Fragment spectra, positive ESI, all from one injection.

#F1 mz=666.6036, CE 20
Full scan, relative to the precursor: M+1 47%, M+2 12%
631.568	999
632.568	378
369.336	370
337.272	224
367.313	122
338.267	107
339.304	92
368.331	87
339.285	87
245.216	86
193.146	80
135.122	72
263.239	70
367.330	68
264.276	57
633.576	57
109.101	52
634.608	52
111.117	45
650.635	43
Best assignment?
Head-group and chain ions give diacylglycerol: DG 18:2_20:0, C41H76O5, [M+NH4]+. Retention 377 s.

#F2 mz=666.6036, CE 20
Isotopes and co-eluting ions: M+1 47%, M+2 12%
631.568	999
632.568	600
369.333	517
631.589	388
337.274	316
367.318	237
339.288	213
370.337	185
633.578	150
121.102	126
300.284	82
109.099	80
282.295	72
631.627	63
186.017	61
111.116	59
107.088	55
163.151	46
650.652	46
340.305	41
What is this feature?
Fragments: 631.568 C41H75O4+, 369.333 C23H45O3+, 367.318 C23H43O3+, 337.274 C21H37O3+. Composition C41H80NO5+; not identified further. Class: Glycerolipids. Estimated probability 0.98. Retention 377 s.

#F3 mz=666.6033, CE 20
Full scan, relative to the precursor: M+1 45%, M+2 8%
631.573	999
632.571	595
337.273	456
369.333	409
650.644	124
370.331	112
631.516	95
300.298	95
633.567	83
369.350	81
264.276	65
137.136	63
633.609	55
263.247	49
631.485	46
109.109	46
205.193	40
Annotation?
Fragment formulas: 370.331 C22H44NO3+, 369.333 C23H45O3+, 337.273 C21H37O3+. [M+NH4]+ of DG 18:2_20:0, C41H76O5 (rule-based lipid annotation). Chain lengths come from the fragments; sn-positions and double-bond positions are open. Retention 379 s.

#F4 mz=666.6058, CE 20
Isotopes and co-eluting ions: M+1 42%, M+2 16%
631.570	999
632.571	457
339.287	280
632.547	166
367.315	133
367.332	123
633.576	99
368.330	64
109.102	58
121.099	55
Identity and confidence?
Main product ions: 631.570 C41H75O4+, 339.287 C21H39O3+, 109.102 C8H13+. C41H80NO5+; most likely C41H76O5 as [M+NH4]+. No structure assigned. Class: Glycerolipids. Estimated probability 0.93. Retention 373 s.

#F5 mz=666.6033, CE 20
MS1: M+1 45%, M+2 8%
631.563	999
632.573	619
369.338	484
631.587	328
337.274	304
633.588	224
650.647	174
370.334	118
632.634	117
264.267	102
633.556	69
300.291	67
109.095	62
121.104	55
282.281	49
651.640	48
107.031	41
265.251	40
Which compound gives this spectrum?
Fragment formulas: 631.563 C41H75O4+, 369.338 C23H45O3+, 337.274 C21H37O3+. Composition C41H80NO5+; not identified further. Class: Glycerolipids. Estimated probability 0.99. Retention 379 s.

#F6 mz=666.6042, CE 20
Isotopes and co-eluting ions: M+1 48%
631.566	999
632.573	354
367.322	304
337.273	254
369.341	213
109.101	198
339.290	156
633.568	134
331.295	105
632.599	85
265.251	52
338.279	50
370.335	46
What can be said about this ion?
Fragments: 631.566 C41H75O4+, 367.322 C23H43O3+, 337.273 C21H37O3+. Fragments are those of a diacylglycerol. Mass fits DG 38:2, C41H76O5, as [M+NH4]+. Retention 376 s.

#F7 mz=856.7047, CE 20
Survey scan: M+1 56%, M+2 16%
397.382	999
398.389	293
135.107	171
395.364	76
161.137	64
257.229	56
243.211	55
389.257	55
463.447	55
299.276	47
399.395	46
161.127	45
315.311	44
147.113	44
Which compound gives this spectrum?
Assigned ions: 397.382 C29H49+, 243.211 C18H27+. Tentative: *OCC1OC(OC2CCC3(C)C(=CCC4C3CCC3(C)C(C(C)CCC(CC)C(C)C)CCC43)C2)C(O)C(O)C1O with * = one 18:2 acyl chain (C53H90O7, [M+NH4]+). Double-bond position and branching are not determined. Retention 373 s.

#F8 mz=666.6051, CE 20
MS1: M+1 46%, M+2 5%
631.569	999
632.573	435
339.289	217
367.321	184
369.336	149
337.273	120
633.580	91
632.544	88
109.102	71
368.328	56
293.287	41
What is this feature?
Main product ions: 631.569 C41H75O4+, 369.336 C23H45O3+, 367.321 C23H43O3+, 339.289 C21H39O3+. Fragments are those of a diacylglycerol. Mass fits DG 38:2, C41H76O5, as [M+NH4]+. Retention 375 s.

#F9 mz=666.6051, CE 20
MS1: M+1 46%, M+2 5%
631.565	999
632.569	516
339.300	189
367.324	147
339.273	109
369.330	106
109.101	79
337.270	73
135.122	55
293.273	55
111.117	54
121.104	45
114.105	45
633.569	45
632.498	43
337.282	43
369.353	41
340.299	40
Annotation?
Fragments: 631.565 C41H75O4+, 367.324 C23H43O3+, 109.101 C8H13+. C41H80NO5+; most likely C41H76O5 as [M+NH4]+. No structure assigned. Class: Glycerolipids. Estimated probability 0.96. Retention 374 s.

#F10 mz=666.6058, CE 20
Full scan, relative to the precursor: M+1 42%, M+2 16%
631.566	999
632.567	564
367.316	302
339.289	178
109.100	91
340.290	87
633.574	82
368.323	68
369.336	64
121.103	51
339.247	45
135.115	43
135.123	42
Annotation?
Assigned ions: 632.567 C40H74NO4+, 631.566 C41H75O4+, 369.336 C23H45O3+, 339.289 C21H39O3+, 121.103 C9H13+, 109.100 C8H13+. Composition C41H80NO5+; not identified further. Class: Glycerolipids. Estimated probability 0.97. Retention 373 s.

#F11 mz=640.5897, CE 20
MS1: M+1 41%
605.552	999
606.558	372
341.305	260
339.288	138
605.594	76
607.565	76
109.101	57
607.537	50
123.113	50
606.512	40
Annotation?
Fragments: 605.552 C39H73O4+, 341.305 C21H41O3+, 339.288 C21H39O3+, 109.101 C8H13+. Head-group and chain ions give diacylglycerol: DG 18:0_18:1, C39H74O5, [M+NH4]+. Chain lengths come from the fragments; sn-positions and double-bond positions are open. Retention 372 s.

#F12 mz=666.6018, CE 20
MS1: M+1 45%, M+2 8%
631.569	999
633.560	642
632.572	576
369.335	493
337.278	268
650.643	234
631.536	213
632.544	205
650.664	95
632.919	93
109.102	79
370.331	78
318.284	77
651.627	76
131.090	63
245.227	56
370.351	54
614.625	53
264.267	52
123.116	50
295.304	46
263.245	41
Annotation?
Assigned ions: 631.569 C41H75O4+, 369.335 C23H45O3+. Composition C41H80NO5+; not identified further. Class: Glycerolipids. Estimated probability 0.97. Retention 380 s.

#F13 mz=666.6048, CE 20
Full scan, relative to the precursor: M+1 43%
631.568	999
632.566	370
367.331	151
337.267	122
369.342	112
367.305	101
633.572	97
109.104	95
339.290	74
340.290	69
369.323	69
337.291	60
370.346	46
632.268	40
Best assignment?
Fragment formulas: 632.566 C40H74NO4+, 631.568 C41H75O4+. Composition C41H80NO5+; not identified further. Class: Glycerolipids. Estimated probability 1.00. Retention 375 s.

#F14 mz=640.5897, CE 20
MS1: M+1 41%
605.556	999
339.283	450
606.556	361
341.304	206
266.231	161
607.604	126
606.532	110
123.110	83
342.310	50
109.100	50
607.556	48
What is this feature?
Fragment formulas: 605.556 C39H73O4+, 341.304 C21H41O3+, 109.100 C8H13+. C39H78NO5+; most likely C39H74O5 as [M+NH4]+. No structure assigned. Estimated probability 0.96. Retention 372 s.

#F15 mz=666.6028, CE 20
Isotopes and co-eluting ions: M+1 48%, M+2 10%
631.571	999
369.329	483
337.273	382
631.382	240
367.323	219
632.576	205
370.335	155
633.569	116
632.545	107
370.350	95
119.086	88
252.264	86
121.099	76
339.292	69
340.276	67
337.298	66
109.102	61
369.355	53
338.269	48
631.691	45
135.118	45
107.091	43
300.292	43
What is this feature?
Peaks explained: 631.571 C41H75O4+, 367.323 C23H43O3+, 337.273 C21H37O3+. [M+NH4]+ of DG 38:2, C41H76O5 (rule-based lipid annotation). Retention 377 s.

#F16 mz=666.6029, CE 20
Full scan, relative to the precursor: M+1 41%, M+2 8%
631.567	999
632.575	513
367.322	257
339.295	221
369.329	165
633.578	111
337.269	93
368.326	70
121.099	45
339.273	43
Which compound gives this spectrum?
Fragment formulas: 631.567 C41H75O4+, 367.322 C23H43O3+. Composition C41H80NO5+; not identified further. Class: Glycerolipids. Estimated probability 1.00. Retention 374 s.

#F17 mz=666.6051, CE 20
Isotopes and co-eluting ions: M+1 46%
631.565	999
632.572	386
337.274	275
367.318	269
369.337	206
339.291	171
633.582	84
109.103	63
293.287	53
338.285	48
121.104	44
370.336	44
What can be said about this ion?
Fragment formulas: 631.565 C41H75O4+, 337.274 C21H37O3+. diacylglycerol; DG 38:2; C41H76O5; [M+NH4]+. Retention 376 s.

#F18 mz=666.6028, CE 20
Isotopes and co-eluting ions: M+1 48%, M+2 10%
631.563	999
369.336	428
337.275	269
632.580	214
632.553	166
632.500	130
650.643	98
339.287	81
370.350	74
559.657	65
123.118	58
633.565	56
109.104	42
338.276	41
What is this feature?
Main product ions: 631.563 C41H75O4+, 369.336 C23H45O3+, 339.287 C21H39O3+, 337.275 C21H37O3+, 123.118 C9H15+. Head-group and chain ions give diacylglycerol: DG 18:2_20:0, C41H76O5, [M+NH4]+. Retention 378 s.

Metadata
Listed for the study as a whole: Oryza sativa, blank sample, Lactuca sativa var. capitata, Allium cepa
MS platform: Waters Xevo G2 Q-Tof
This injection: organism: Fagopyrum esculentum; tissue: seed
Study: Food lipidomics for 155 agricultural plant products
